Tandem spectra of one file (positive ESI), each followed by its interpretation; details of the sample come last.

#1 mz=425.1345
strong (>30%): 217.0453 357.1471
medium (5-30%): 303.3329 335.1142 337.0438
No annotation. tR 755 s.

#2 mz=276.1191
strong (>30%): 73.0290 [C3H5O2+] 276.1189 [C10H18N3O6+ (precursor)]
medium (5-30%): 72.0450 [C3H6NO+] 90.0555 [C3H8NO2+ (loss of C7H10N2O4)] 204.0988 [C7H14N3O4+ (loss of C3H4O2)]
weak (<5%): 187.0722 [C7H11N2O4+ (loss of C3H7NO2)]
Composition C10H18N3O6+; not identified further. Estimated probability 0.96. tR 761 s.

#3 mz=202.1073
strong (>30%): 73.0290 [C3H5O2+ (loss of C6H11NO2)] 130.0864 [C6H12NO2+ (loss of C3H4O2)] 202.1074 [C9H16NO4+ (precursor)]
Composition C9H16NO4+; not identified further. Class: Carboxylic acids and derivatives. Estimated probability 0.99. tR 756 s.

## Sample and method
Source given for the study: environmental samples
Acquired on: Q Exactive
Study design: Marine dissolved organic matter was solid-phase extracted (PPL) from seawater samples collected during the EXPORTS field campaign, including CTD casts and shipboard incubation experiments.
Sample: material: seawater dissolved organic matter (PPL extract); setting: CTD cast seawater; method: LC-MS/MS positive mode, Q Exactive
Dataset: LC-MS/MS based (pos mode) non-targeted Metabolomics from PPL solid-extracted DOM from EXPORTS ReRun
